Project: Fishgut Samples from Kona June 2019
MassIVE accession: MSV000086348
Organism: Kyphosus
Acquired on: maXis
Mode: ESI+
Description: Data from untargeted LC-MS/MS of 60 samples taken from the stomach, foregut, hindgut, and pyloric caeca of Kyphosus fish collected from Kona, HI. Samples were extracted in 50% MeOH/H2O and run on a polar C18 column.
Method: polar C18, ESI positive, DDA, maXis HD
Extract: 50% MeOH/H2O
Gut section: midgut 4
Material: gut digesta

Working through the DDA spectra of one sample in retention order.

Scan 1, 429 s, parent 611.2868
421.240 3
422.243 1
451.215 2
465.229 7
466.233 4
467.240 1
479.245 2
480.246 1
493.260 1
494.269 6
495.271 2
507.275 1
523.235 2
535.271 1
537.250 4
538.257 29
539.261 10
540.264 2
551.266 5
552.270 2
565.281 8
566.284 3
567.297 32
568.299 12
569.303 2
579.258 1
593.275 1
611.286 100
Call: Ion C35H39N4O6+, likely [M+H]+ of C35H38N4O6; structure open. Likely class: Tetrapyrroles and derivatives. (p = 0.96).
Assigned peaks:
  m/z 611.286 C35H39N4O6+ (precursor)
  m/z 567.297 C34H39N4O4+
  m/z 565.281 C34H37N4O4+
  m/z 551.266 C33H35N4O4+
  m/z 538.257 C32H34N4O4+•
  m/z 537.250 C32H33N4O4+
  m/z 523.235 C31H31N4O4+
  m/z 494.269 C33H36NO3+
  m/z 466.233 C26H32N3O5+

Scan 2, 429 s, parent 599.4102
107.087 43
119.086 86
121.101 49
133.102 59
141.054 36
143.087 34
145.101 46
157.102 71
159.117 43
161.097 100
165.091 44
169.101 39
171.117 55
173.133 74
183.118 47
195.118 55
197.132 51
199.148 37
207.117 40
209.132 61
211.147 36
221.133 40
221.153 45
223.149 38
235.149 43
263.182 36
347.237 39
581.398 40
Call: Ion formula C40H55O4+; adduct and structure open. Likely class: Prenol lipids. (p = 0.99).
Assigned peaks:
  m/z 347.237 C25H31O+
  m/z 235.149 C18H19+
  m/z 223.149 C17H19+
  m/z 221.133 C17H17+
  m/z 209.132 C16H17+
  m/z 207.117 C16H15+
  m/z 199.148 C15H19+
  m/z 195.118 C15H15+
  m/z 183.118 C14H15+
  m/z 173.133 C13H17+
  m/z 171.117 C13H15+
  m/z 169.101 C13H13+
  m/z 165.091 C10H13O2+
  m/z 161.097 C11H13O+
  m/z 159.117 C12H15+
  m/z 157.102 C12H13+
  m/z 145.101 C11H13+
  m/z 143.087 C11H11+
  m/z 141.054 C7H9O3+
  m/z 133.102 C10H13+
  m/z 121.101 C9H13+
  m/z 119.086 C9H11+
  m/z 107.087 C8H11+

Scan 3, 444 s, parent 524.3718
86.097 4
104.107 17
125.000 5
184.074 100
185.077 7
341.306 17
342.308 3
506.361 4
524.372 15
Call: [M+H]+ of LPC 18:0, C26H54NO7P (rule-based lipid annotation). Branching and the place of the chain on the backbone are not determined.
Assigned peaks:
  m/z 524.372 C26H55NO7P+ (precursor)
  m/z 506.361 C26H53NO6P+
  m/z 341.306 C21H41O3+
  m/z 184.074 C5H15NO4P+
  m/z 125.000 C2H6O4P+
  m/z 104.107 C5H14NO+
  m/z 86.097 C5H12N+

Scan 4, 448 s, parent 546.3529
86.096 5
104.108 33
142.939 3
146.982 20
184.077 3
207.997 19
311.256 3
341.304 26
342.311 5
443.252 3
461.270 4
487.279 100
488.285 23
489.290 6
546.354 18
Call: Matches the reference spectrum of LPC 18:0: C26H54NO7P, ion [M+Na]+. The spectrum gives chain length, not branching or attachment site.
Assigned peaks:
  m/z 546.354 C26H54NNaO7P+ (precursor)
  m/z 487.279 C23H45NaO7P+
  m/z 146.982 C2H5NaO4P+
  m/z 104.108 C5H14NO+
  m/z 86.096 C5H12N+

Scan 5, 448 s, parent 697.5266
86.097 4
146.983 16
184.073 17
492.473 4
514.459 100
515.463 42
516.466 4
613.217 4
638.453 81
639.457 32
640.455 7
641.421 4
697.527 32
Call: Lipid SM 32:1;O2 (C37H75N2O6P, [M+Na]+); chains and positions are not fixed. (p = 0.95).
Assigned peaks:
  m/z 697.527 C37H75N2NaO6P+ (precursor)
  m/z 638.453 C34H66NNaO6P+
  m/z 514.459 C32H61NNaO2+
  m/z 146.983 C2H5NaO4P+
  m/z 86.097 C5H12N+

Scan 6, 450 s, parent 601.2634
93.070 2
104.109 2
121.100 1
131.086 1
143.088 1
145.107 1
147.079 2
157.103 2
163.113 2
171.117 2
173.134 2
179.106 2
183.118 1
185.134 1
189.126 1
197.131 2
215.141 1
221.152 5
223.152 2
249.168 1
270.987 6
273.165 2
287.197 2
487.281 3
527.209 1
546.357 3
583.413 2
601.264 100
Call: Ion formula C30H42NaO11+; adduct and structure open. (p = 0.90).
Assigned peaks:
  m/z 601.264 C30H42NaO11+ (precursor)
  m/z 273.165 C21H21+
  m/z 221.152 C12H22NaO2+
  m/z 215.141 C13H20NaO+
  m/z 189.126 C11H18NaO+
  m/z 183.118 C14H15+
  m/z 173.134 C13H17+
  m/z 171.117 C13H15+
  m/z 163.113 C11H15O+
  m/z 147.079 C8H12NaO+
  m/z 131.086 C10H11+
  m/z 93.070 C7H9+

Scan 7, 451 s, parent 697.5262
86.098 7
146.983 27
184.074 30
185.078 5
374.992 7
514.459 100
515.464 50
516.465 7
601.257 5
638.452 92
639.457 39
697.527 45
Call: Ion C37H75N2NaO6P+, likely [M+Na]+ of C37H75N2O6P; structure open. Likely class: Sphingolipids. (p = 0.98).
Assigned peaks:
  m/z 697.527 C37H75N2NaO6P+ (precursor)
  m/z 638.452 C34H66NNaO6P+
  m/z 514.459 C32H61NNaO2+
  m/z 146.983 C2H5NaO4P+

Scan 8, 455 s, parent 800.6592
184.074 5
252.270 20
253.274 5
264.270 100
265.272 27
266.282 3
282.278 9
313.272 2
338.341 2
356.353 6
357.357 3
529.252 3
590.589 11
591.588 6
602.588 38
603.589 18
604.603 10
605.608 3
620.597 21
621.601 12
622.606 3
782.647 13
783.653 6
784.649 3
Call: Ion C46H90NO9+, likely [M+H]+ of C46H89NO9; structure open. (p = 0.99).
Assigned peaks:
  m/z 621.601 C44H77O+
  m/z 620.597 C40H78NO3+
  m/z 604.603 C40H78NO2+
  m/z 602.588 C40H76NO2+
  m/z 591.588 C43H75+
  m/z 590.589 C39H76NO2+
  m/z 356.353 C22H46NO2+
  m/z 264.270 C18H34N+
  m/z 252.270 C17H34N+

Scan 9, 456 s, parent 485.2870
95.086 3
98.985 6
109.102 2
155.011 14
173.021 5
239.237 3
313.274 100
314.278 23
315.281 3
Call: Lipid LPG 16:0 (C22H45O9P, [M+H]+), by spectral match. The spectrum gives chain length, not branching or attachment site.
Assigned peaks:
  m/z 313.274 C19H37O3+
  m/z 239.237 C16H31O+
  m/z 173.021 C3H10O6P+
  m/z 155.011 C3H8O5P+
  m/z 109.102 C8H13+

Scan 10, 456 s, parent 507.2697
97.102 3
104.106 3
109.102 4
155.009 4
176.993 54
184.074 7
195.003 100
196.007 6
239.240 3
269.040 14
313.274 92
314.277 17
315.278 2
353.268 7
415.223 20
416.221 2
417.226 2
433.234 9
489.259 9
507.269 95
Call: Lipid LPG 16:0 (C22H45O9P, [M+Na]+); chains and positions are not fixed. (p = 0.91).
Assigned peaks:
  m/z 507.269 C22H45NaO9P+ (precursor)
  m/z 489.259 C22H43NaO8P+
  m/z 433.234 C19H39NaO7P+
  m/z 415.223 C19H37NaO6P+
  m/z 353.268 C19H38NaO4+
  m/z 313.274 C19H37O3+
  m/z 195.003 C3H9NaO6P+
  m/z 176.993 C3H7NaO5P+

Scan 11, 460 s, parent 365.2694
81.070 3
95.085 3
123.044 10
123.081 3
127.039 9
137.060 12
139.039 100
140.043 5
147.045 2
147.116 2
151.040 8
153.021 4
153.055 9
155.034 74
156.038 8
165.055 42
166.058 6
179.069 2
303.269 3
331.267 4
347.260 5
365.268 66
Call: Ion formula C22H37O4+; adduct and structure open. Likely class: Organooxygen compounds. (p = 1.00).
Assigned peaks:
  m/z 365.268 C22H37O4+ (precursor)
  m/z 347.260 C22H35O3+
  m/z 165.055 C9H9O3+
  m/z 155.034 C7H7O4+
  m/z 153.055 C8H9O3+
  m/z 151.040 C8H7O3+
  m/z 139.039 C7H7O3+
  m/z 137.060 C8H9O2+
  m/z 127.039 C6H7O3+
  m/z 123.044 C7H7O2+

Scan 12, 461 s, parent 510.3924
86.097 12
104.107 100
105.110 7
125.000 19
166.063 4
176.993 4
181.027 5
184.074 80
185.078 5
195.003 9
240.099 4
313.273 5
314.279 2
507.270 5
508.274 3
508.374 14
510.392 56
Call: Level 3: C26H56NO6P | [M+H]+ | LPC O-18:0 or isomer. The spectrum gives chain length, not branching or attachment site.
Assigned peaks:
  m/z 510.392 C26H57NO6P+ (precursor)
  m/z 184.074 C5H15NO4P+
  m/z 181.027 C5H10O5P+
  m/z 125.000 C2H6O4P+
  m/z 104.107 C5H14NO+

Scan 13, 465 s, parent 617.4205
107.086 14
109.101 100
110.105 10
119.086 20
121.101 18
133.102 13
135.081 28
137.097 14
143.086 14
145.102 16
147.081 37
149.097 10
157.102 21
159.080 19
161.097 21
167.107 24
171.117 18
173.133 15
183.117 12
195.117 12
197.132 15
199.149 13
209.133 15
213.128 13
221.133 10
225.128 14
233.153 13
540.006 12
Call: Ion C40H57O5+, likely [M+H]+ of C40H56O5; structure open. (p = 0.93).
Assigned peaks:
  m/z 225.128 C16H17O+
  m/z 221.133 C17H17+
  m/z 213.128 C15H17O+
  m/z 209.133 C16H17+
  m/z 199.149 C15H19+
  m/z 197.132 C15H17+
  m/z 195.117 C15H15+
  m/z 183.117 C14H15+
  m/z 173.133 C13H17+
  m/z 171.117 C13H15+
  m/z 167.107 C10H15O2+
  m/z 161.097 C11H13O+
  m/z 159.080 C11H11O+
  m/z 157.102 C12H13+
  m/z 149.097 C10H13O+
  m/z 147.081 C10H11O+
  m/z 145.102 C11H13+
  m/z 143.086 C11H11+
  m/z 137.097 C9H13O+
  m/z 135.081 C9H11O+
  m/z 133.102 C10H13+
  m/z 121.101 C9H13+
  m/z 119.086 C9H11+
  m/z 109.101 C8H13+
  m/z 107.086 C8H11+
Candidates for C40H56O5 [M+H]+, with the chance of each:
  Fucoxanthinol, CC(C=C=C1C(C)(C)CC(O)CC1(C)O)=CC=CC(C)=CC=CC=C(C)C=CC=C(C)C(=O)CC12OC1(C)CC(O)CC2(C)C: 0.44
  Allenicmytiloxanthin, CC(C=C=C1C(C)(C)CC(O)CC1(C)O)=CC=CC(C)=CC=CC=C(C)C=CC=C(C)C(O)=CC(=O)C1(C)CC(O)CC1(C)C: 0.05
  CC(C=CC=C(C)C=CC12OC1(C)CC(O)CC2(C)C)=CC=CC=C(C)C=CC=C(C=C=C1C(C)(C)CC(O)CC1(C)O)CO: 0.05
  none of these: 0.46

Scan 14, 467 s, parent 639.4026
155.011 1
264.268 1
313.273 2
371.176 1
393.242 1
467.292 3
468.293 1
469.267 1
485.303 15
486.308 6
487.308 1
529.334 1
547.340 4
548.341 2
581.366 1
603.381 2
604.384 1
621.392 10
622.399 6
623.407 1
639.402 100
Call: Ion C40H56NaO5+, likely [M+Na]+ of C40H56O5; structure open. Likely class: Prenol lipids. (p = 0.99).
Assigned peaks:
  m/z 639.402 C40H56NaO5+ (precursor)
  m/z 622.399 C40H55NaO4+•
  m/z 621.392 C40H54NaO4+
  m/z 547.340 C33H48NaO5+
  m/z 529.334 C35H45O4+
  m/z 485.303 C31H42NaO3+
  m/z 467.292 C31H40NaO2+
  m/z 313.273 C19H37O3+
Candidates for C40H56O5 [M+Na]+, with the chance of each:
  Fucoxanthinol, CC(C=C=C1C(C)(C)CC(O)CC1(C)O)=CC=CC(C)=CC=CC=C(C)C=CC=C(C)C(=O)CC12OC1(C)CC(O)CC2(C)C: 0.29
  Allenicmytiloxanthin, CC(C=C=C1C(C)(C)CC(O)CC1(C)O)=CC=CC(C)=CC=CC=C(C)C=CC=C(C)C(O)=CC(=O)C1(C)CC(O)CC1(C)C: 0.03
  none of these: 0.68

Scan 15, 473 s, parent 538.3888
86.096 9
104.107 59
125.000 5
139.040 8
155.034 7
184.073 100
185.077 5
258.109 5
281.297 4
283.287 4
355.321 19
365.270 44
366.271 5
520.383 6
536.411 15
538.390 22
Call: Fragments are those of a lysophosphatidylcholine. Mass fits LPC 19:0, C27H56NO7P, as [M+H]+. Branching and the place of the chain on the backbone are not determined.
Assigned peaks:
  m/z 538.390 C27H57NO7P+ (precursor)
  m/z 355.321 C22H43O3+
  m/z 184.073 C5H15NO4P+
  m/z 155.034 C7H7O4+
  m/z 139.040 C7H7O3+
  m/z 125.000 C2H6O4P+
  m/z 104.107 C5H14NO+
  m/z 86.096 C5H12N+

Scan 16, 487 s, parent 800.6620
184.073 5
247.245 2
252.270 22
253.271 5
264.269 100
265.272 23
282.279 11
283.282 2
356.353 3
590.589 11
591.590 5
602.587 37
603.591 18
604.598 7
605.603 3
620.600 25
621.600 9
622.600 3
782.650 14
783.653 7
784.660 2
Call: Ion C46H90NO9+, likely [M+H]+ of C46H89NO9; structure open. Likely class: Fatty Acyls. (p = 0.99).
Assigned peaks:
  m/z 782.650 C46H88NO8+
  m/z 621.600 C44H77O+
  m/z 620.600 C40H78NO3+
  m/z 602.587 C40H76NO2+
  m/z 591.590 C43H75+
  m/z 590.589 C39H76NO2+
  m/z 282.279 C18H36NO+
  m/z 264.269 C18H34N+
  m/z 252.270 C17H34N+

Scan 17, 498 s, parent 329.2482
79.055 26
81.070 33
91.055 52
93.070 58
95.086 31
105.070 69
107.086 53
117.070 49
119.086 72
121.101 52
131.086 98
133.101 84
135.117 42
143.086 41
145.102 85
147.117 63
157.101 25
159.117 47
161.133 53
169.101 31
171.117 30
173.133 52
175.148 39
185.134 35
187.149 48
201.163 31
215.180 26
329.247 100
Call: Ion formula C22H33O2+; adduct and structure open. (p = 1.00).
Assigned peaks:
  m/z 329.247 C22H33O2+ (precursor)
  m/z 215.180 C16H23+
  m/z 201.163 C15H21+
  m/z 187.149 C14H19+
  m/z 185.134 C14H17+
  m/z 175.148 C13H19+
  m/z 173.133 C13H17+
  m/z 171.117 C13H15+
  m/z 169.101 C13H13+
  m/z 161.133 C12H17+
  m/z 159.117 C12H15+
  m/z 157.101 C12H13+
  m/z 147.117 C11H15+
  m/z 145.102 C11H13+
  m/z 143.086 C11H11+
  m/z 135.117 C10H15+
  m/z 133.101 C10H13+
  m/z 131.086 C10H11+
  m/z 121.101 C9H13+
  m/z 119.086 C9H11+
  m/z 117.070 C9H9+
  m/z 107.086 C8H11+
  m/z 105.070 C8H9+
  m/z 95.086 C7H11+
  m/z 93.070 C7H9+
  m/z 91.055 C7H7+
  m/z 81.070 C6H9+
  m/z 79.055 C6H7+

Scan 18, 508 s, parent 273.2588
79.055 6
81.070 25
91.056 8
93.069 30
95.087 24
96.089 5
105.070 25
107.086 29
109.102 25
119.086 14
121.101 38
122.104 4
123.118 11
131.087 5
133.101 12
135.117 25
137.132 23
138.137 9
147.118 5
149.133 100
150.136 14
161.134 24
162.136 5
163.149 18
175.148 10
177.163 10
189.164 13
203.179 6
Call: Ion formula C20H33+; adduct and structure open. (p = 1.00).
Assigned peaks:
  m/z 203.179 C15H23+
  m/z 189.164 C14H21+
  m/z 177.163 C13H21+
  m/z 175.148 C13H19+
  m/z 163.149 C12H19+
  m/z 149.133 C11H17+
  m/z 147.118 C11H15+
  m/z 137.132 C10H17+
  m/z 135.117 C10H15+
  m/z 133.101 C10H13+
  m/z 123.118 C9H15+
  m/z 121.101 C9H13+
  m/z 119.086 C9H11+
  m/z 109.102 C8H13+
  m/z 107.086 C8H11+
  m/z 105.070 C8H9+
  m/z 93.069 C7H9+
  m/z 81.070 C6H9+
  m/z 79.055 C6H7+

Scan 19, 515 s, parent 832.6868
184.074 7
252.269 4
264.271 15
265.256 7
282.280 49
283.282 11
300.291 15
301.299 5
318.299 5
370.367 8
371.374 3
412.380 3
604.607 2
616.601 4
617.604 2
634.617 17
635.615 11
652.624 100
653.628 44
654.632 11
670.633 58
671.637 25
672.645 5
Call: Ion C47H94NO10+, likely [M+H]+ of C47H93NO10; structure open. (p = 0.99).
Assigned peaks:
  m/z 652.624 C41H82NO4+
  m/z 635.615 C45H79O+
  m/z 634.617 C41H80NO3+
  m/z 370.367 C23H48NO2+
  m/z 300.291 C18H38NO2+
  m/z 282.280 C18H36NO+

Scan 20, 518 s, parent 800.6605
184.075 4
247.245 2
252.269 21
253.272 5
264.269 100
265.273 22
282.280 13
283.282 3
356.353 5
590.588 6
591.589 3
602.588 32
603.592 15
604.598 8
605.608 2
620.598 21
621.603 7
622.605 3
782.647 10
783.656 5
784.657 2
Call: Ion C46H90NO9+, likely [M+H]+ of C46H89NO9; structure open. (p = 0.99).
Assigned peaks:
  m/z 620.598 C40H78NO3+
  m/z 602.588 C40H76NO2+
  m/z 590.588 C39H76NO2+
  m/z 356.353 C22H46NO2+
  m/z 282.280 C18H36NO+
  m/z 264.269 C18H34N+
  m/z 252.269 C17H34N+

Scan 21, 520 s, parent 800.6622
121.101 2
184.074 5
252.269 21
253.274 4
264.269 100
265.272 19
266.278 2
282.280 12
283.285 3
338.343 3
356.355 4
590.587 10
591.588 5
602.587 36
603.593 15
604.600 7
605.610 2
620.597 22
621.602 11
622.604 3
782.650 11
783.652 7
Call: Ion C46H90NO9+, likely [M+H]+ of C46H89NO9; structure open. Likely class: Fatty Acyls. (p = 0.99).
Assigned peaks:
  m/z 782.650 C46H88NO8+
  m/z 620.597 C40H78NO3+
  m/z 602.587 C40H76NO2+
  m/z 591.588 C43H75+
  m/z 590.587 C39H76NO2+
  m/z 356.355 C22H46NO2+
  m/z 282.280 C18H36NO+
  m/z 264.269 C18H34N+
  m/z 252.269 C17H34N+

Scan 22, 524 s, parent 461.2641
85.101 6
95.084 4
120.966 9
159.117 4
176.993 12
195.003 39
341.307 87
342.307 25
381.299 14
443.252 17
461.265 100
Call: Lipid LPA 18:0 (C21H43O7P, [M+Na]+), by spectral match.
Assigned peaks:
  m/z 461.265 C21H43NaO7P+ (precursor)
  m/z 381.299 C21H42NaO4+
  m/z 195.003 C3H9NaO6P+
  m/z 176.993 C3H7NaO5P+
  m/z 85.101 C6H13+
